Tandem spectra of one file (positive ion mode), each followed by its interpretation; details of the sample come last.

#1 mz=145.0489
99.0433:100[C5H7O2+] 84.9590:61 71.0485:56[C4H7O+] 53.0382:38[C4H5+] 83.0120:37[C4H3O2+] 56.9643:36 55.0174:28[C3H3O+] 57.0331:19[C3H5O+] 81.0328:17[C5H5O+] 127.0381:16[C6H7O3+]
The ion is C6H9O4+. (p = 1.00). Retention 3.4 min.

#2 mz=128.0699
70.0645:100[C4H8N+] 82.0644:94[C5H8N+] 100.0749:72[C5H10NO+] 128.0699:44[C6H10NO2+ precursor] 55.0538:35[C4H7+] 67.0411:10 110.0592:9[C6H8NO+] 80.0488:9[C5H6N+] 53.0382:8[C4H5+] 56.0491:6[C3H6N+]
The ion is C6H10NO2+. (p = 0.99). Retention 3.3 min.

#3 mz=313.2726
57.0693:100[C4H9+] 71.0848:55[C5H11+] 313.2721:46[C19H37O3+ precursor] 57.0329:31[C3H5O+] 85.1003:31[C6H13+] 95.0846:31[C7H11+] 81.0690:17[C6H9+] 83.0846:15[C6H11+] 69.0692:14[C5H9+] 109.1002:13[C8H13+]
Lipid MG 16:0 (C19H38O4, [M+H-H2O]+); chains and positions are not fixed. (p = 0.91). Retention 3.5 min.

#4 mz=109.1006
67.0537:100[C5H7+] 53.0382:68[C4H5+] 81.0692:49[C6H9+] 79.0535:41[C6H7+] 94.0406:29 55.0538:29[C4H7+] 109.1003:28[C8H13+ precursor] 81.0328:28 72.9365:24 65.0380:18[C5H5+]
The ion is C8H13+. (p = 0.99). Retention 3.4 min.

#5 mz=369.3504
369.3498:100[C27H45+ precursor] 147.1161:82[C11H15+] 161.1317:60[C12H17+] 109.1006:57[C8H13+] 95.0850:57[C7H11+] 135.1162:48[C10H15+] 81.0694:46[C6H9+] 83.0851:29[C6H11+] 133.1005:27[C10H13+] 149.1318:26[C11H17+]
The ion is C27H45+. Class: Steroids and steroid derivatives. (p = 1.00). Retention 3.5 min.

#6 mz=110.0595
110.0592:100[C6H8NO+ precursor] 82.0644:50[C5H8N+] 67.0411:32 65.0380:29[C5H5+] 55.0538:15[C4H7+] 92.0488:12[C6H6N+] 80.0488:12[C5H6N+] 67.0536:8[C5H7+] 53.0381:6[C4H5+] 54.0334:5[C3H4N+]
The ion is C6H8NO+. (p = 1.00). Retention 3.3 min.

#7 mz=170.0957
170.0955:100[C12H12N+ precursor] 93.0565:86[C6H7N+•] 92.0487:46[C6H6N+] 84.9589:41 56.9643:24 124.0747:11 70.0644:11[C4H8N+] 55.9339:10 142.0856:10 65.0379:7[C5H5+]
The ion is C12H12N+. (p = 1.00). Retention 3.4 min.

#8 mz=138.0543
110.0593:100[C6H8NO+] 138.0539:97[C7H8NO2+ precursor] 94.0279:43[C5H4NO+] 120.0435:38[C7H6NO+] 65.0381:34[C5H5+] 82.0645:32[C5H8N+] 96.0436:30[C5H6NO+] 80.0489:26[C5H6N+] 101.9491:23 67.0537:23[C5H7+]
The ion is C7H8NO2+. (p = 1.00). Retention 3.6 min.

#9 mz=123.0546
123.0544:100[C6H7N2O+ precursor] 80.0488:87[C5H6N+] 95.0484:44 96.0436:23[C5H6NO+] 105.0439:8[C6H5N2+] 53.0382:8[C4H5+] 67.0537:7 77.0379:7 78.0332:6[C5H4N+] 81.0692:5
Tentative: Nicotinamide (C6H6N2O, [M+H]+), n1cccc(C(N)=O)c1, or a close isomer. Alternative with the same formula: Isonicotinamide (NC(=O)c1ccncc1). Retention 3.5 min.

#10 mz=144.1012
98.0956:100[C6H12N+] 98.0592:63[C5H8NO+] 70.0645:49[C4H8N+] 88.0386:45[C3H6NO2+] 69.0693:31[C5H9+] 56.0490:26[C3H6N+] 56.9643:25 144.1009:19[C7H14NO2+ precursor] 55.0538:17[C4H7+] 84.0437:17[C4H6NO+]
The ion is C7H14NO2+. (p = 0.99). Retention 3.3 min.

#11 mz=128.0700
70.0645:100[C4H8N+] 82.0644:76[C5H8N+] 100.0749:71[C5H10NO+] 128.0699:36[C6H10NO2+ precursor] 55.0538:29[C4H7+] 110.0592:8[C6H8NO+] 67.0411:8 80.0488:6[C5H6N+] 111.0003:6 57.0443:6
The ion is C6H10NO2+. (p = 0.99). Retention 3.5 min.

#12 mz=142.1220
70.0646:100[C4H8N+] 96.0801:61[C6H10N+] 86.0593:54[C4H8NO+] 114.0906:43[C6H12NO+] 68.0490:39[C4H6N+] 82.0645:32[C5H8N+] 69.0693:31[C5H9+] 58.0647:30[C3H8N+] 142.1219:29[C8H16NO+ precursor] 84.0802:29[C5H10N+]
The ion is C8H16NO+. (p = 0.93). Retention 3.6 min.

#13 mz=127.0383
127.0380:100[C6H7O3+ precursor] 55.0174:53[C3H3O+] 53.0381:44[C4H5+] 81.0328:25[C5H5O+] 71.0485:18[C4H7O+] 109.0275:17[C6H5O2+] 99.0433:11[C5H7O2+] 57.0330:8[C3H5O+] 55.0538:8[C4H7+] 81.0692:7
The ion is C6H7O3+. (p = 0.99). Retention 3.4 min.

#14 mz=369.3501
369.3499:100[C27H45+ precursor] 147.1161:83[C11H15+] 161.1317:65[C12H17+] 95.0850:60[C7H11+] 109.1006:57[C8H13+] 135.1162:53[C10H15+] 81.0694:52[C6H9+] 83.0851:31[C6H11+] 175.1474:28[C13H19+] 133.1005:27[C10H13+]
The ion is C27H45+. Class: Steroids and steroid derivatives. (p = 1.00). Retention 3.4 min.

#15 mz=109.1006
67.0537:100[C5H7+] 53.0382:69[C4H5+] 81.0692:47[C6H9+] 79.0535:43[C6H7+] 109.1003:31[C8H13+ precursor] 55.0538:29[C4H7+] 81.0328:29 94.0405:27 72.9365:27 65.0380:18[C5H5+]
The ion is C8H13+. (p = 0.99). Retention 3.6 min.

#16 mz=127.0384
127.0381:100[C6H7O3+ precursor] 55.0174:52[C3H3O+] 53.0382:46[C4H5+] 81.0328:28[C5H5O+] 71.0485:20[C4H7O+] 109.0276:18[C6H5O2+] 99.0433:11[C5H7O2+] 55.0538:10[C4H7+] 57.0331:9[C3H5O+] 69.0329:8[C4H5O+]
The ion is C6H7O3+. (p = 0.99). Retention 3.6 min.

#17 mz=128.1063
70.0645:100[C4H8N+] 82.0644:72[C5H8N+] 100.0749:69[C5H10NO+] 55.0538:28[C4H7+] 128.1061:8[C7H14NO+ precursor] 110.0592:7 67.0411:7 80.0488:6[C5H6N+] 83.0722:6 54.0334:5[C3H4N+]
The ion is C7H14NO+. (p = 0.92). Retention 3.6 min.

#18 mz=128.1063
70.0645:100[C4H8N+] 82.0644:83[C5H8N+] 100.0749:74[C5H10NO+] 55.0538:32[C4H7+] 128.1061:11[C7H14NO+ precursor] 67.0411:11 110.0592:9 54.0334:8[C3H4N+] 80.0488:7[C5H6N+] 57.0443:6
The ion is C7H14NO+. (p = 0.92). Retention 3.4 min.

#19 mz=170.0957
170.0954:100[C12H12N+ precursor] 93.0565:74[C6H7N+•] 92.0486:42[C6H6N+] 70.0645:11[C4H8N+] 55.9339:9 82.0644:8[C5H8N+] 124.0749:7 101.9492:7 96.0799:6 84.9590:6
The ion is C12H12N+. Class: Benzene and substituted derivatives. (p = 1.00). Retention 3.6 min.

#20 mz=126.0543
80.0488:100[C5H6N+] 126.0542:35[C6H8NO2+ precursor] 108.0436:26[C6H6NO+] 53.0382:21[C4H5+] 56.0491:14[C3H6N+] 70.0646:13[C4H8N+] 83.0723:13 98.0593:10[C5H8NO+] 84.0437:9[C4H6NO+] 69.0567:7
C6H8NO2+; most likely C6H7NO2 as [M+H]+. No structure assigned. (p = 0.77). Retention 3.5 min.
Structure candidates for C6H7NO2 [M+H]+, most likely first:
4-Aminocatechol, Nc1ccc(O)c(O)c1 (0.12)
4-iminocyclohexa-1,5-diene-1,3-diol, N=C1C=CC(O)=CC1O (0.04)
3-aminobenzene-1,2-diol, Nc1cccc(O)c1O (0.03)
something else (0.81)

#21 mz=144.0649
84.0801:100 98.0956:58 98.0592:51[C5H8NO+] 70.0645:41[C4H8N+] 88.0386:31[C3H6NO2+] 58.0647:27[C3H8N+] 69.0693:26[C5H9+] 129.0776:21 56.0490:21[C3H6N+] 144.0647:18[C6H10NO3+ precursor]
The ion is C6H10NO3+. (p = 0.95). Retention 3.5 min.

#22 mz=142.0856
70.0645:100[C4H8N+] 86.0593:61[C4H8NO+] 96.0799:60[C6H10N+] 142.0853:48[C7H12NO2+ precursor] 68.0489:41[C4H6N+] 58.0647:36[C3H8N+] 82.0644:34[C5H8N+] 84.0800:32[C5H10N+] 114.0904:32[C6H12NO+] 56.9643:29
The ion is C7H12NO2+. (p = 0.99). Retention 3.5 min.

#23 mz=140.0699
94.0643:100[C6H8N+] 140.0696:31[C7H10NO2+ precursor] 80.0488:27[C5H6N+] 122.0591:26[C7H8NO+] 56.9643:21 112.0749:21[C6H10NO+] 112.0384:14[C5H6NO2+] 68.0488:13[C4H6N+] 108.0436:13[C6H6NO+] 67.0536:12[C5H7+]
The ion is C7H10NO2+. (p = 1.00). Retention 3.6 min.
Structure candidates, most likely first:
deferiprone, Cc1c(O)c(=O)ccn1C as [M+H]+ (0.07)
5-(hydroxymethyl)-1-methylpyrrole-2-carbaldehyde, Cn1c(C=O)ccc1CO as [M+H]+ (0.06)
1,4-dimethylpyridin-1-ium-2,3-diol, Cc1cc[n+](C)c(O)c1O as [M+H]+ (0.03)
something else (0.84)

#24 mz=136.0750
110.0591:100[C6H8NO+] 94.0279:50[C5H4NO+] 65.0380:34[C5H5+] 120.0435:29[C7H6NO+] 80.0487:29[C5H6N+] 96.0435:29[C5H6NO+] 67.0537:27[C5H7+] 82.0643:26[C5H8N+] 92.0486:25[C6H6N+] 101.9490:21
The ion is C8H10NO+. (p = 1.00). Retention 3.4 min.

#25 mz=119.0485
91.0534:100[C7H7+] 105.0024:37 65.0380:32[C5H5+] 86.9920:28 68.9815:15 119.0482:14[C8H7O+ precursor] 73.0835:9 56.9418:6 56.0572:5
The ion is C8H7O+. May be an in-source fragment. (p = 0.97). Retention 3.3 min.

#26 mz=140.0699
94.0643:100[C6H8N+] 140.0696:26[C7H10NO2+ precursor] 56.9643:24 122.0592:20[C7H8NO+] 80.0489:17[C5H6N+] 112.0749:12[C6H10NO+] 67.0536:12[C5H7+] 112.0385:11[C5H6NO2+] 68.0489:10[C4H6N+] 53.0381:10[C4H5+]
The ion is C7H10NO2+. (p = 1.00). Retention 3.4 min.
Structure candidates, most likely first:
deferiprone, Cc1c(O)c(=O)ccn1C as [M+H]+ (0.07)
5-(hydroxymethyl)-1-methylpyrrole-2-carbaldehyde, Cn1c(C=O)ccc1CO as [M+H]+ (0.06)
1,4-dimethylpyridin-1-ium-2,3-diol, Cc1cc[n+](C)c(O)c1O as [M+H]+ (0.03)
something else (0.84)

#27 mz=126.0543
80.0488:100[C5H6N+] 126.0540:40[C6H8NO2+ precursor] 108.0435:30[C6H6NO+] 53.0382:20[C4H5+] 70.0645:13[C4H8N+] 83.0722:13 56.0490:12[C3H6N+] 84.0437:11[C4H6NO+] 98.0592:10[C5H8NO+] 56.9643:10
C6H8NO2+; most likely C6H7NO2 as [M+H]+. No structure assigned. (p = 0.77). Retention 3.4 min.
Structure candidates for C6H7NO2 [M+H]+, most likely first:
4-Aminocatechol, Nc1ccc(O)c(O)c1 (0.12)
4-iminocyclohexa-1,5-diene-1,3-diol, N=C1C=CC(O)=CC1O (0.04)
3-aminobenzene-1,2-diol, Nc1cccc(O)c1O (0.03)
something else (0.81)

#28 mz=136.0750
91.0535:100[C7H7+] 136.0748:16[C8H10NO+ precursor] 119.0483:15[C8H7O+] 107.0483:9[C7H7O+] 65.0380:6[C5H5+] 84.9589:5 85.9624:5 56.9643:4
The ion is C8H10NO+. Class: Phenols. (p = 1.00). Retention 3.6 min.

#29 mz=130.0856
84.0801:100[C5H10N+] 84.0437:24[C4H6NO+] 56.0490:15[C3H6N+] 55.0538:11[C4H7+] 130.0854:10[C6H12NO2+ precursor] 71.0597:4 70.0645:4[C4H8N+]
The ion is C6H12NO2+. (p = 1.00). Retention 3.5 min.

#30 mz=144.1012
98.0956:100[C6H12N+] 98.0592:87[C5H8NO+] 88.0386:56[C3H6NO2+] 70.0645:56[C4H8N+] 69.0693:40[C5H9+] 56.0491:33[C3H6N+] 56.9643:27 84.0437:23[C4H6NO+] 55.0538:21[C4H7+] 144.1008:17[C7H14NO2+ precursor]
The ion is C7H14NO2+. (p = 0.99). Retention 3.5 min.

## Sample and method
Sample origin: Homo sapiens
Instrument: Orbitrap Fusion Lumos
Material: plasma (NIST RM 8231 suite)
Group: suite 1 material B
Extract: cold ethanol protein precipitation
Method: C18 HSS T3, positive mode
Title: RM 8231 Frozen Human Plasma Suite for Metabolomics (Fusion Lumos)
